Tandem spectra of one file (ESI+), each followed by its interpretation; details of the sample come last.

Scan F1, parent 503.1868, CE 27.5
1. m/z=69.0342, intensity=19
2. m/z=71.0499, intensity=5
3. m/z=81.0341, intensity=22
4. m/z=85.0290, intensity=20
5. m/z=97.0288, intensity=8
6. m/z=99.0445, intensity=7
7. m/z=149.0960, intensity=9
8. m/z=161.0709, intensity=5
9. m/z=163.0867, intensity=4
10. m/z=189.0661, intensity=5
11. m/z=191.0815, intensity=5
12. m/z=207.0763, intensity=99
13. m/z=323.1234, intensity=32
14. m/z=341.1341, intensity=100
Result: Likely formula C21H30N2O12 ([M+H]+, ion C21H31N2O12+).
Annotated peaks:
69.0342 C4H5O+
71.0499 C4H7O+
81.0341 C5H5O+
85.0290 C4H5O2+
97.0288 C5H5O2+
99.0445 C5H7O2+
149.0960 C10H13O+
161.0709 C9H9N2O+
163.0867 C9H11N2O+
189.0661 C10H9N2O2+
191.0815 C10H11N2O2+
207.0763 C10H11N2O3+
323.1234 C15H19N2O6+
341.1341 C15H21N2O7+

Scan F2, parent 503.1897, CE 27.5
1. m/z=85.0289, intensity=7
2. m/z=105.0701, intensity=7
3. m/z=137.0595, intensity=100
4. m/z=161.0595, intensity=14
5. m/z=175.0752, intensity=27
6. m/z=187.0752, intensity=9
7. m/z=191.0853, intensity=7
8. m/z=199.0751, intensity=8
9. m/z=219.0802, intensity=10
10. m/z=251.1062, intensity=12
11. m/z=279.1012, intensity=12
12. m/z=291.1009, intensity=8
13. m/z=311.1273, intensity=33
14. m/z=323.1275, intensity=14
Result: Ion formula C26H31O10+; adduct and structure open.
Annotated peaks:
85.0289 C4H5O2+
105.0701 C8H9+
137.0595 C8H9O2+
161.0595 C10H9O2+
175.0752 C11H11O2+
187.0752 C12H11O2+
191.0853 C15H11+
199.0751 C13H11O2+
219.0802 C16H11O+
251.1062 C17H15O2+
279.1012 C18H15O3+
291.1009 C19H15O3+
311.1273 C19H19O4+
323.1275 C20H19O4+

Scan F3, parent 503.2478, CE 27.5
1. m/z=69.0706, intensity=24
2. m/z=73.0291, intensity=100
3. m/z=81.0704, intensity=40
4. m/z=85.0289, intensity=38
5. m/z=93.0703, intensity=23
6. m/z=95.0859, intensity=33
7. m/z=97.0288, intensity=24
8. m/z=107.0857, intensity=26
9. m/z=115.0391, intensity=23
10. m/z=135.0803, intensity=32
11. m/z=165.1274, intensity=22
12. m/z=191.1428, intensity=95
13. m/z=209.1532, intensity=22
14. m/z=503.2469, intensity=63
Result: Ion formula C24H39O11+; adduct and structure open.
Annotated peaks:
69.0706 C5H9+
73.0291 C3H5O2+
81.0704 C6H9+
85.0289 C4H5O2+
93.0703 C7H9+
95.0859 C7H11+
97.0288 C5H5O2+
107.0857 C8H11+
115.0391 C5H7O3+
135.0803 C9H11O+
165.1274 C11H17O+
191.1428 C13H19O+
209.1532 C13H21O2+
503.2469 C24H39O11+ (precursor)

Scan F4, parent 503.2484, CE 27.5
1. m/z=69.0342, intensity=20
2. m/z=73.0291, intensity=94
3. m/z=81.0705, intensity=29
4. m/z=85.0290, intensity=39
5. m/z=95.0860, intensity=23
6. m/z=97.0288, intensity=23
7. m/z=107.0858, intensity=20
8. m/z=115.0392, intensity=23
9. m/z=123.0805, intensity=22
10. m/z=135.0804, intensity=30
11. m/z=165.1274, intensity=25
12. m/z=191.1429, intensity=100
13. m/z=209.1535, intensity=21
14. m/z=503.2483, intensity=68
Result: Ion formula C24H39O11+; adduct and structure open.
Annotated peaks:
69.0342 C4H5O+
73.0291 C3H5O2+
81.0705 C6H9+
85.0290 C4H5O2+
95.0860 C7H11+
97.0288 C5H5O2+
107.0858 C8H11+
115.0392 C5H7O3+
123.0805 C8H11O+
135.0804 C9H11O+
165.1274 C11H17O+
191.1429 C13H19O+
209.1535 C13H21O2+
503.2483 C24H39O11+ (precursor)

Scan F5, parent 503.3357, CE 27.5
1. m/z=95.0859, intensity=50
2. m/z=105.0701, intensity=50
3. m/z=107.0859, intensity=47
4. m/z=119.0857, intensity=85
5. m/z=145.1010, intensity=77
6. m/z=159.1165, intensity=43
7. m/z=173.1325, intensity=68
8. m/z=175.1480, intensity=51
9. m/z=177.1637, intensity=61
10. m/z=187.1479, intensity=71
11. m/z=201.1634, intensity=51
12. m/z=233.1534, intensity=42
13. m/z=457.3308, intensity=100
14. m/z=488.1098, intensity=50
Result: Likely formula C30H46O6 ([M+H]+, ion C30H47O6+).
Annotated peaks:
95.0859 C7H11+
105.0701 C8H9+
107.0859 C8H11+
119.0857 C9H11+
145.1010 C11H13+
159.1165 C12H15+
173.1325 C13H17+
175.1480 C13H19+
177.1637 C13H21+
187.1479 C14H19+
201.1634 C15H21+
233.1534 C15H21O2+
457.3308 C29H45O4+ loss of CH2O2
Structure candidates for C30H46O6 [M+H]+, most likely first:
Medicagenic acid, CC1(C)CCC2(C(=O)O)CCC3(C)C(=CCC4C5(C)CC(O)C(O)C(C)(C(=O)O)C5CCC43C)C2C1, p=0.08
ilexgeninA, CC1CCC2(C(=O)O)CCC3(C)C(=CCC4C5(C)CCC(O)C(C)(C(=O)O)C5CCC43C)C2C1(C)O, p=0.06
CC1CCC2(C(=O)O)CCC3(C)C(=CC(=O)C4C5(C)CC(O)C(O)C(C)(C)C5CCC43C)C2C1(C)O, p=0.03
CC1CCC2(C(=O)O)CCC3(C(=O)O)C(=CCC4C5(C)CC(O)C(O)C(C)(C)C5CCC43C)C2C1C, p=0.03
not listed, p=0.80

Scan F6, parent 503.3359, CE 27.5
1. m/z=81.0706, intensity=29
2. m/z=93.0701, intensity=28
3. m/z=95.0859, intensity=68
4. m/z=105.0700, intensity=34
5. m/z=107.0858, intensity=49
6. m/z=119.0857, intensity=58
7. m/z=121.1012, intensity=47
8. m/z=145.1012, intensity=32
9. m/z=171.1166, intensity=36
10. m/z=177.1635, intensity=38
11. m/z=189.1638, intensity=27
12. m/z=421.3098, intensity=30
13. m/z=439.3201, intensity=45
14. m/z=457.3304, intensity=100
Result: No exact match. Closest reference: Asiatic Acid, CC1CCC2(C(=O)O)CCC3(C)C(=CCC4C5(C)CC(O)C(O)C(C)(CO)C5CCC43C)C2C1C ([M+H-H2O]+ 471.3469), shifted by +31.9898 (+O2). That gives C30H47O6+. Suggests two more oxygens. Treat the relationship as a lead only.
Annotated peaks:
81.0706 C6H9+
93.0701 C7H9+
95.0859 C7H11+
105.0700 C8H9+
107.0858 C8H11+
119.0857 C9H11+
121.1012 C9H13+
145.1012 C11H13+
171.1166 C13H15+
177.1635 C13H21+
189.1638 C14H21+
439.3201 C29H43O3+ loss of CH2O2 + H2O
457.3304 C29H45O4+ loss of CH2O2

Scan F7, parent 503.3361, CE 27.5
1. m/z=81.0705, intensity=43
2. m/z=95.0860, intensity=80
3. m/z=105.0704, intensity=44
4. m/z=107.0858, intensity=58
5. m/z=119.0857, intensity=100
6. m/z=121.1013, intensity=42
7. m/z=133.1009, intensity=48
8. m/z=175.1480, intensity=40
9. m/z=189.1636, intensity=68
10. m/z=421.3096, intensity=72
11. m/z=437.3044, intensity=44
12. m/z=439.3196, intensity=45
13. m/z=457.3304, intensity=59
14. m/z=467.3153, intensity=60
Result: Level 3: related to the [M+H-H2O]+ ion of Asiatic Acid, CC1CCC2(C(=O)O)CCC3(C)C(=CCC4C5(C)CC(O)C(O)C(C)(CO)C5CCC43C)C2C1C, with +O2 (+31.9898 Da). Ion formula C30H47O6+. Suggests two more oxygens. The link is tentative.
Annotated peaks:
81.0705 C6H9+
95.0860 C7H11+
105.0704 C8H9+
107.0858 C8H11+
119.0857 C9H11+
121.1013 C9H13+
133.1009 C10H13+
175.1480 C13H19+
189.1636 C14H21+
439.3196 C29H43O3+ loss of CH2O2 + H2O
457.3304 C29H45O4+ loss of CH2O2
467.3153 C30H43O4+ loss of 2 H2O

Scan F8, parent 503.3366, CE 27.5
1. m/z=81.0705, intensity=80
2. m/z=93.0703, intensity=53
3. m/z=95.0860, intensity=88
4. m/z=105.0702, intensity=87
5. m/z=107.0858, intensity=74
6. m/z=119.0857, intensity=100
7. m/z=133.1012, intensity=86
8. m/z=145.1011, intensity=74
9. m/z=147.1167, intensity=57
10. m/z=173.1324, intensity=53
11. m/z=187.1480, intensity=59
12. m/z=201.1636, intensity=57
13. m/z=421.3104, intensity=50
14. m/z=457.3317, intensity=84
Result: Ion formula C30H47O6+; adduct and structure open.
Annotated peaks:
81.0705 C6H9+
93.0703 C7H9+
95.0860 C7H11+
105.0702 C8H9+
107.0858 C8H11+
119.0857 C9H11+
133.1012 C10H13+
145.1011 C11H13+
147.1167 C11H15+
173.1324 C13H17+
187.1480 C14H19+
201.1636 C15H21+
421.3104 C29H41O2+ loss of CH6O4
457.3317 C29H45O4+ loss of CH2O2

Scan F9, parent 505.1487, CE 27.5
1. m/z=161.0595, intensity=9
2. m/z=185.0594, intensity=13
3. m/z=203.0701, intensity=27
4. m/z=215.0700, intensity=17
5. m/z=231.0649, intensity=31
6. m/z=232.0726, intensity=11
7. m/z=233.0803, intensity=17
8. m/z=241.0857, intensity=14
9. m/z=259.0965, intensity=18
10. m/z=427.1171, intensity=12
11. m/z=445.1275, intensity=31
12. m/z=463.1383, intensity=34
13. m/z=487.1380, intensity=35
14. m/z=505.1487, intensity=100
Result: Ion formula C28H25O9+; adduct and structure open.
Annotated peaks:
161.0595 C10H9O2+
185.0594 C12H9O2+
203.0701 C12H11O3+
215.0700 C13H11O3+
231.0649 C13H11O4+
232.0726 C13H12O4+•
233.0803 C13H13O4+
241.0857 C15H13O3+
259.0965 C15H15O4+
427.1171 C26H19O6+ loss of C2H6O3
445.1275 C26H21O7+ loss of C2H4O2
463.1383 C26H23O8+ loss of C2H2O
487.1380 C28H23O8+ loss of H2O
505.1487 C28H25O9+ (precursor)

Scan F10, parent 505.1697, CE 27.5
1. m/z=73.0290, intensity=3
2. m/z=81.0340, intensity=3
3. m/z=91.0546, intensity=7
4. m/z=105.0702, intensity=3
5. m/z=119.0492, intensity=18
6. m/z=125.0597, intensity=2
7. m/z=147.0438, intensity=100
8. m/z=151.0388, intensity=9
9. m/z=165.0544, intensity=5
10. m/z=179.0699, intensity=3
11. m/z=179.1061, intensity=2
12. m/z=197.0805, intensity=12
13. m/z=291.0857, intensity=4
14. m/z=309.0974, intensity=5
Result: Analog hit: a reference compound | C=C1C(O)CC2C(C(=O)O)=COC(OC3OC(COC(=O)C=Cc4ccc(O)cc4)C(O)C(O)C3O)C12 | [M+H]+ | delta -15.9949 | -O. Ion C25H29O11+, neutral C25H28O11. The link is tentative.
Annotated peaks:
81.0340 C5H5O+
91.0546 C7H7+
105.0702 C8H9+
119.0492 C8H7O+
147.0438 C9H7O2+
165.0544 C9H9O3+
179.0699 C10H11O3+
291.0857 C15H15O6+
309.0974 C15H17O7+

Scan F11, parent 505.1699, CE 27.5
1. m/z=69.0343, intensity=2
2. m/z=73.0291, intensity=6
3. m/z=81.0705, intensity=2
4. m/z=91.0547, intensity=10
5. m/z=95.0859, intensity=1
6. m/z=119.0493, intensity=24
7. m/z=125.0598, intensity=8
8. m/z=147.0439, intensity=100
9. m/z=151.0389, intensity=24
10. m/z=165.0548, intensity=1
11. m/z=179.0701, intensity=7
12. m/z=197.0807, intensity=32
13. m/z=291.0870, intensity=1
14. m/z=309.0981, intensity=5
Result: Likely formula C25H28O11 ([M+H]+, ion C25H29O11+).
Annotated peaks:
73.0291 C3H5O2+
91.0547 C7H7+
119.0493 C8H7O+
125.0598 C7H9O2+
147.0439 C9H7O2+
151.0389 C8H7O3+
179.0701 C10H11O3+
197.0807 C10H13O4+
309.0981 C15H17O7+

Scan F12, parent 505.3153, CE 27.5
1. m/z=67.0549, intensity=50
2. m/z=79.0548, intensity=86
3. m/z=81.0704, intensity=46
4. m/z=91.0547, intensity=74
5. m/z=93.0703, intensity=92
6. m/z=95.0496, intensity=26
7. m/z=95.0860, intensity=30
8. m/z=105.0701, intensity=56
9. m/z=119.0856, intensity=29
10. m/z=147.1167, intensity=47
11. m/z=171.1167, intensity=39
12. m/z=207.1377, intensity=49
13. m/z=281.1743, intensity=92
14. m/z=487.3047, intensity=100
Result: Ion formula C29H45O7+; adduct and structure open.
Annotated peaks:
67.0549 C5H7+
79.0548 C6H7+
81.0704 C6H9+
91.0547 C7H7+
93.0703 C7H9+
95.0496 C6H7O+
95.0860 C7H11+
105.0701 C8H9+
119.0856 C9H11+
147.1167 C11H15+
171.1167 C13H15+
207.1377 C13H19O2+
281.1743 C16H25O4+
487.3047 C29H43O6+ loss of H2O

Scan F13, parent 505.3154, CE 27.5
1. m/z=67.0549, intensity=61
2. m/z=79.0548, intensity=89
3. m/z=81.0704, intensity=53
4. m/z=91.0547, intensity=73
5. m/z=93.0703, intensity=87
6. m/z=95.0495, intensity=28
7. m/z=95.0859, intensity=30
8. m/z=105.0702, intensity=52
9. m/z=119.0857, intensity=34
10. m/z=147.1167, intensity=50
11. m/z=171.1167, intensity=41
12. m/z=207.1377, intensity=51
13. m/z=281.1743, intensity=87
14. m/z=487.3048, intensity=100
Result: Ion formula C29H45O7+; adduct and structure open.
Annotated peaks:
67.0549 C5H7+
79.0548 C6H7+
81.0704 C6H9+
91.0547 C7H7+
93.0703 C7H9+
95.0495 C6H7O+
95.0859 C7H11+
105.0702 C8H9+
119.0857 C9H11+
147.1167 C11H15+
171.1167 C13H15+
207.1377 C13H19O2+
281.1743 C16H25O4+
487.3048 C29H43O6+ loss of H2O

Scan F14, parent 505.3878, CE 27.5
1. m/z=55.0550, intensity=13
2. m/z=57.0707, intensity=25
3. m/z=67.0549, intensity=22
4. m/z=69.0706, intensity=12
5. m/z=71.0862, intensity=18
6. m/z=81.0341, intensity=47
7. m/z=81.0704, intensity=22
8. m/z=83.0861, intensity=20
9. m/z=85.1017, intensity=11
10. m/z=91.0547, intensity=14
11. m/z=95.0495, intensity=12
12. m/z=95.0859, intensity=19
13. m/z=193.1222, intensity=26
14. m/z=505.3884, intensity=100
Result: Ion formula C31H53O5+; adduct and structure open.
Annotated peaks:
55.0550 C4H7+
57.0707 C4H9+
67.0549 C5H7+
69.0706 C5H9+
71.0862 C5H11+
81.0341 C5H5O+
81.0704 C6H9+
83.0861 C6H11+
85.1017 C6H13+
91.0547 C7H7+
95.0495 C6H7O+
95.0859 C7H11+
193.1222 C12H17O2+
505.3884 C31H53O5+ (precursor)

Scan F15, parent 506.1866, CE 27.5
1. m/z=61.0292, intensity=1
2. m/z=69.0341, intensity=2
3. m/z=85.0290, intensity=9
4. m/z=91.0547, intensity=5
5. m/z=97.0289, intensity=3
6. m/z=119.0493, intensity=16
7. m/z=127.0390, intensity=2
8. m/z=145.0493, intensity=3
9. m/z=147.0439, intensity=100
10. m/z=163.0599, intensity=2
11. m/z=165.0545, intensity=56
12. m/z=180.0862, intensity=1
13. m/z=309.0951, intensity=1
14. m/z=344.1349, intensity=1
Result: Likely formula C21H28O13 ([M+NH4]+, ion C21H32NO13+).
Annotated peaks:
85.0290 C4H5O2+
91.0547 C7H7+
119.0493 C8H7O+
147.0439 C9H7O2+
165.0545 C9H9O3+
Structure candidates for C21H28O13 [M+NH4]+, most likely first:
O=C(C=Cc1ccc(OC2OC(CO)C(O)C(O)C2O)cc1)OC1OC(CO)C(O)C(O)C1O (in silico), p=0.20
not listed, p=0.80

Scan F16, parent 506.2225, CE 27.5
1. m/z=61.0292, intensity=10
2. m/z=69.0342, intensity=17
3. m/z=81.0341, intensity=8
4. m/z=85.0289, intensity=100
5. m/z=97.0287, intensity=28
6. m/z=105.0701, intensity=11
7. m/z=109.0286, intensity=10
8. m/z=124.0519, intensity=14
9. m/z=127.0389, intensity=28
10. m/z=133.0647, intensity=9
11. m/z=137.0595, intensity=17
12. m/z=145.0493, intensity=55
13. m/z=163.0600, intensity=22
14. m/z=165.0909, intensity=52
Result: Level 3: related to the [M+NH4]+ ion of a known compound, C=CCc1ccc(OC2OC(COC3OC(CO)C(O)C(O)C3O)C(O)C(O)C2O)c(O)c1, with +CH2 (+14.0157 Da). That gives C22H32O12 ([M+NH4]+). Reads as one more CH2 (methylated form or homolog).
Annotated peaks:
61.0292 C2H5O2+
69.0342 C4H5O+
81.0341 C5H5O+
85.0289 C4H5O2+
97.0287 C5H5O2+
105.0701 C8H9+
109.0286 C6H5O2+
124.0519 C7H8O2+•
127.0389 C6H7O3+
133.0647 C9H9O+
137.0595 C8H9O2+
145.0493 C6H9O4+
163.0600 C6H11O5+
165.0909 C10H13O2+

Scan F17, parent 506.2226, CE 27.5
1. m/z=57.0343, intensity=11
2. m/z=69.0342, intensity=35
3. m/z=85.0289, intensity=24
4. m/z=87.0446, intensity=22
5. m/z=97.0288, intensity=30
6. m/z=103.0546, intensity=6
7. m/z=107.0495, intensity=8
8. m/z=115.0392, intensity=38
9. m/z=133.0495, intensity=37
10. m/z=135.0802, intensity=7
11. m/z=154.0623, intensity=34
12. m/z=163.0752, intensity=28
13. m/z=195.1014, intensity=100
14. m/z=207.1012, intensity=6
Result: Likely formula C22H32O12 ([M+NH4]+, ion C22H36NO12+). Likely class: Organooxygen compounds.
Annotated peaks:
57.0343 C3H5O+
69.0342 C4H5O+
85.0289 C4H5O2+
87.0446 C4H7O2+
97.0288 C5H5O2+
103.0546 C8H7+
107.0495 C7H7O+
115.0392 C5H7O3+
133.0495 C5H9O4+
135.0802 C9H11O+
154.0623 C8H10O3+•
163.0752 C10H11O2+
195.1014 C11H15O3+
207.1012 C12H15O3+
Structure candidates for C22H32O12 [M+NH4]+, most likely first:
C=CCc1cc(OC)c(OC2OC(COC3OCC(O)(CO)C3O)C(O)C(O)C2O)c(OC)c1 (in silico), p=0.19
not listed, p=0.81

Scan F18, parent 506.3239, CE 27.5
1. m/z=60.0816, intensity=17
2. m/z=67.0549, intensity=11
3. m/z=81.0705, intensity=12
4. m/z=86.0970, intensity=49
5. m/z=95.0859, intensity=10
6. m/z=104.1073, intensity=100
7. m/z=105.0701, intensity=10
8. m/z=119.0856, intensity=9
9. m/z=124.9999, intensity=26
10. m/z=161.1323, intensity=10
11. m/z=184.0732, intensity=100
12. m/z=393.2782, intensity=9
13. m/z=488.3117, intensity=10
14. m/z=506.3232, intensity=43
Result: Level 3: LPC 17:2 | C25H48NO7P | [M+H]+.
Annotated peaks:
60.0816 C3H10N+
67.0549 C5H7+
81.0705 C6H9+
86.0970 C5H12N+
95.0859 C7H11+
104.1073 C5H14NO+
105.0701 C8H9+
119.0856 C9H11+
124.9999 C2H6O4P+
161.1323 C12H17+
184.0732 C5H15NO4P+
393.2782 C20H42O5P+
506.3232 C25H49NO7P+ (precursor)

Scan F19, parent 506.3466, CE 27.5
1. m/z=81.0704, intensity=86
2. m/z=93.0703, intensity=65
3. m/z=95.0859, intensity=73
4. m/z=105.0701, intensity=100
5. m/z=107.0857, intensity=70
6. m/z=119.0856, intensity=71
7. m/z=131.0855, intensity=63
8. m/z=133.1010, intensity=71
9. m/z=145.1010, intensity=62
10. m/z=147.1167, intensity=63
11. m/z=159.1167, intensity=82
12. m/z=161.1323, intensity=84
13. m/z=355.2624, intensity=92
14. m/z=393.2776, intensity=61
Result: Ion formula C29H48NO6+; adduct and structure open.
Annotated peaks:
81.0704 C6H9+
93.0703 C7H9+
95.0859 C7H11+
105.0701 C8H9+
107.0857 C8H11+
119.0856 C9H11+
131.0855 C10H11+
133.1010 C10H13+
145.1010 C11H13+
147.1167 C11H15+
159.1167 C12H15+
161.1323 C12H17+
355.2624 C24H35O2+
393.2776 C27H37O2+

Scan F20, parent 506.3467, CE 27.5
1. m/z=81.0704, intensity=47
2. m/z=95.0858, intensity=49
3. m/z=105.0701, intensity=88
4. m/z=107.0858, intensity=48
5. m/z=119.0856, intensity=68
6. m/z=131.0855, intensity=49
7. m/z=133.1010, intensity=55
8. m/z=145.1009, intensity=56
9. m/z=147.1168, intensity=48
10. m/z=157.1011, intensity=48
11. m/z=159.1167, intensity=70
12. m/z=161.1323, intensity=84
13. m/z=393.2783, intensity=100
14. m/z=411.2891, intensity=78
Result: Ion formula C29H48NO6+; adduct and structure open.
Annotated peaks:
81.0704 C6H9+
95.0858 C7H11+
105.0701 C8H9+
107.0858 C8H11+
119.0856 C9H11+
131.0855 C10H11+
133.1010 C10H13+
145.1009 C11H13+
147.1168 C11H15+
157.1011 C12H13+
159.1167 C12H15+
161.1323 C12H17+
393.2783 C27H37O2+
411.2891 C27H39O3+ loss of C2H9NO3

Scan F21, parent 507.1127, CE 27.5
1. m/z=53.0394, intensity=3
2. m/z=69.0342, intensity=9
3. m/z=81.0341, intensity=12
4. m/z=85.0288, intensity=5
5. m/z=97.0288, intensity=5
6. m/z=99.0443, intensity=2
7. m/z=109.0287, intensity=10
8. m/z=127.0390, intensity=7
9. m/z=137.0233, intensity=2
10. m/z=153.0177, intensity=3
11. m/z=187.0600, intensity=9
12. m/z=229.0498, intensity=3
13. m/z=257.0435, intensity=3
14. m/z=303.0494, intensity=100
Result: C23H22O13, seen as [M+H]+. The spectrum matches Quercetin-3-O-glucosyl-6''-acetate, CC(=O)OCC1OC(Oc2c(-c3ccc(O)c(O)c3)oc3cc(O)cc(O)c3c2=O)C(O)C(O)C1O (MSI level 2). No standard was run, so an isomer is possible.
Annotated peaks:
53.0394 C4H5+
69.0342 C4H5O+
81.0341 C5H5O+
85.0288 C4H5O2+
97.0288 C5H5O2+
99.0443 C5H7O2+
109.0287 C6H5O2+
127.0390 C6H7O3+
137.0233 C7H5O3+
153.0177 C7H5O4+
187.0600 C8H11O5+
229.0498 C13H9O4+
303.0494 C15H11O7+

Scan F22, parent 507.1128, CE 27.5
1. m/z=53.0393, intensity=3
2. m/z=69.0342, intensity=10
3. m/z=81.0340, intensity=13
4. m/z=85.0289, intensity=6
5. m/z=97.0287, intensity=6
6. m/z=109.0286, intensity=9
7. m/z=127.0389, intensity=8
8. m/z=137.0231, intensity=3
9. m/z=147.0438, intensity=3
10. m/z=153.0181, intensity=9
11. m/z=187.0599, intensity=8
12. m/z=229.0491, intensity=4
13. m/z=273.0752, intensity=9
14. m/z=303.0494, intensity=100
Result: [M+H]+ of C23H22O13. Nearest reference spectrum Quercetin-3-O-glucosyl-6''-acetate, CC(=O)OCC1OC(Oc2c(-c3ccc(O)c(O)c3)oc3cc(O)cc(O)c3c2=O)C(O)C(O)C1O; the fit is partial, so an isomer is as likely.
Annotated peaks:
53.0393 C4H5+
69.0342 C4H5O+
81.0340 C5H5O+
85.0289 C4H5O2+
97.0287 C5H5O2+
109.0286 C6H5O2+
127.0389 C6H7O3+
137.0231 C7H5O3+
153.0181 C7H5O4+
187.0599 C8H11O5+
229.0491 C13H9O4+
303.0494 C15H11O7+

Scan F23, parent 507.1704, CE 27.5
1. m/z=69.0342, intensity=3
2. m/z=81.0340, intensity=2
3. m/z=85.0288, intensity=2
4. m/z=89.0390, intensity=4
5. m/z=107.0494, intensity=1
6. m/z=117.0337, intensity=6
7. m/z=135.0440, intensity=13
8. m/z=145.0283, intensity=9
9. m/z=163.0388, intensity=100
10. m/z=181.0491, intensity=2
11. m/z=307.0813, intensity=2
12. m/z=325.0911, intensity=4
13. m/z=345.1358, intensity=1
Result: Ion formula C21H31O14+; adduct and structure open. Likely class: Fatty Acyls.
Annotated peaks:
117.0337 C8H5O+
135.0440 C8H7O2+
145.0283 C9H5O2+
163.0388 C9H7O3+
325.0911 C15H17O8+

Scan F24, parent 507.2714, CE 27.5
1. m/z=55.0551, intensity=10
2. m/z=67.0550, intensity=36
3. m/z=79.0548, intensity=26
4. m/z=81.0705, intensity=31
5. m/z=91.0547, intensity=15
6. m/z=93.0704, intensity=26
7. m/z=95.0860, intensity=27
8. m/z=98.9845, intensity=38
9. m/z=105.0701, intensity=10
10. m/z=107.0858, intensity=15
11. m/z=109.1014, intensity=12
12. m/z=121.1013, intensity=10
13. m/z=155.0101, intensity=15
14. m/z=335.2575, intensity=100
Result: Lipid LPG 18:3 (C24H43O9P, [M+H]+); chains and positions are not fixed.
Annotated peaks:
55.0551 C4H7+
67.0550 C5H7+
79.0548 C6H7+
81.0705 C6H9+
91.0547 C7H7+
93.0704 C7H9+
95.0860 C7H11+
98.9845 H4O4P+
105.0701 C8H9+
107.0858 C8H11+
109.1014 C8H13+
121.1013 C9H13+
155.0101 C3H8O5P+
335.2575 C21H35O3+

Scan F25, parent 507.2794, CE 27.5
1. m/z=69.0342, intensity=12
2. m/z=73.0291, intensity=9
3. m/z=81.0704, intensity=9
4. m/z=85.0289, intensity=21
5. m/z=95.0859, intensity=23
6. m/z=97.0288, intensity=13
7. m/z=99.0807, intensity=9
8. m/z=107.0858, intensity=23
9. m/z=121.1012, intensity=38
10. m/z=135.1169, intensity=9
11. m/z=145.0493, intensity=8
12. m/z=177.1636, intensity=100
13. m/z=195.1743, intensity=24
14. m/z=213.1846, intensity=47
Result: Ion formula C24H43O11+; adduct and structure open.
Annotated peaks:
69.0342 C4H5O+
73.0291 C3H5O2+
81.0704 C6H9+
85.0289 C4H5O2+
95.0859 C7H11+
97.0288 C5H5O2+
99.0807 C6H11O+
107.0858 C8H11+
121.1012 C9H13+
135.1169 C10H15+
145.0493 C6H9O4+
177.1636 C13H21+
195.1743 C13H23O+
213.1846 C13H25O2+

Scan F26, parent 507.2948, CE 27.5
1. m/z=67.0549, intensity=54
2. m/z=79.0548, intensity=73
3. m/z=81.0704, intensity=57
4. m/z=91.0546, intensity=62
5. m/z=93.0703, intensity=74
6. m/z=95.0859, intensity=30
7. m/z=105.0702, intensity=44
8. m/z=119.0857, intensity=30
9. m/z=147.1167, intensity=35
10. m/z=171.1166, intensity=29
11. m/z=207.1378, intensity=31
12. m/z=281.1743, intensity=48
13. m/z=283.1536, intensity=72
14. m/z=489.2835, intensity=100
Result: Tentative composition C28H43O8+.
Annotated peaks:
67.0549 C5H7+
79.0548 C6H7+
81.0704 C6H9+
91.0546 C7H7+
93.0703 C7H9+
95.0859 C7H11+
105.0702 C8H9+
119.0857 C9H11+
147.1167 C11H15+
171.1166 C13H15+
207.1378 C13H19O2+
281.1743 C16H25O4+
283.1536 C15H23O5+
489.2835 C28H41O7+ loss of H2O

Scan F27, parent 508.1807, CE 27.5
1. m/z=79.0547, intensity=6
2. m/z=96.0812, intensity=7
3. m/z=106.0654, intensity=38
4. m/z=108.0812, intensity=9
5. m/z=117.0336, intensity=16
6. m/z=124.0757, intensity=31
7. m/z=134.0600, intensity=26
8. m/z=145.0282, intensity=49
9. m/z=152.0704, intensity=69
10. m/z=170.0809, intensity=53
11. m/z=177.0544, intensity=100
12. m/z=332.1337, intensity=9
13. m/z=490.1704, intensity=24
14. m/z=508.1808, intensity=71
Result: Ion formula C24H30NO11+; adduct and structure open.
Annotated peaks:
79.0547 C6H7+
96.0812 C6H10N+
106.0654 C7H8N+
108.0812 C7H10N+
117.0336 C8H5O+
124.0757 C7H10NO+
134.0600 C8H8NO+
145.0282 C9H5O2+
152.0704 C8H10NO2+
170.0809 C8H12NO3+
177.0544 C10H9O3+
332.1337 C14H22NO8+
490.1704 C24H28NO10+ loss of H2O
508.1808 C24H30NO11+ (precursor)

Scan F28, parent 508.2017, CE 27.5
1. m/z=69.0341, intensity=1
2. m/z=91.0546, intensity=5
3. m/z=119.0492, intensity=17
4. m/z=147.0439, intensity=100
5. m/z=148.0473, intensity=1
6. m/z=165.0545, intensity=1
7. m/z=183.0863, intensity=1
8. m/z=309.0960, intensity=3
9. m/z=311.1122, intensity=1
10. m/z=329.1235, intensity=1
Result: Likely formula C21H30O13 ([M+NH4]+, ion C21H34NO13+). Likely class: Fatty Acyls.
Annotated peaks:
91.0546 C7H7+
119.0492 C8H7O+
147.0439 C9H7O2+
Structure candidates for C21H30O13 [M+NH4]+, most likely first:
O=C(C=Cc1ccc(O)cc1)OCC1OC(OCC(O)C(O)C(O)C(O)CO)C(O)C(O)C1O (in silico), p=0.21
not listed, p=0.79

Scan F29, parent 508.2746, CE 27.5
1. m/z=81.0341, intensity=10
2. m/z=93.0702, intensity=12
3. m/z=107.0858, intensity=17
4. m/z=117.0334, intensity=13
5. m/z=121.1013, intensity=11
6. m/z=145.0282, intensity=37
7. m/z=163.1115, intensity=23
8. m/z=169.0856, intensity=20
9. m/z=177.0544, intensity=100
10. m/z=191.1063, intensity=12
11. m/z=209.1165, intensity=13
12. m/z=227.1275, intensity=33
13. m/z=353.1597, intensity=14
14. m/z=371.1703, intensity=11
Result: Likely formula C23H38O11 ([M+NH4]+, ion C23H42NO11+).
Annotated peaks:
81.0341 C5H5O+
93.0702 C7H9+
107.0858 C8H11+
117.0334 C8H5O+
121.1013 C9H13+
145.0282 C9H5O2+
163.1115 C11H15O+
169.0856 C9H13O3+
177.0544 C10H9O3+
191.1063 C12H15O2+
209.1165 C12H17O3+
227.1275 C12H19O4+

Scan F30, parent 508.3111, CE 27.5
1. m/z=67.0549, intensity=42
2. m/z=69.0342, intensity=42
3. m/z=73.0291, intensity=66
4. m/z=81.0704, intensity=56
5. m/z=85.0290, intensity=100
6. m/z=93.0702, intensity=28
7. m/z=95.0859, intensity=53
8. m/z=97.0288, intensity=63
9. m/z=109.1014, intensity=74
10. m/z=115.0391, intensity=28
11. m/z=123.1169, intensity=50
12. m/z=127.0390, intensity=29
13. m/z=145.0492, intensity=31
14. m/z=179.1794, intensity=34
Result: Likely formula C24H42O10 ([M+NH4]+, ion C24H46NO10+).
Annotated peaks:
67.0549 C5H7+
69.0342 C4H5O+
73.0291 C3H5O2+
81.0704 C6H9+
85.0290 C4H5O2+
93.0702 C7H9+
95.0859 C7H11+
97.0288 C5H5O2+
109.1014 C8H13+
115.0391 C5H7O3+
123.1169 C9H15+
127.0390 C6H7O3+
145.0492 C6H9O4+
179.1794 C13H23+
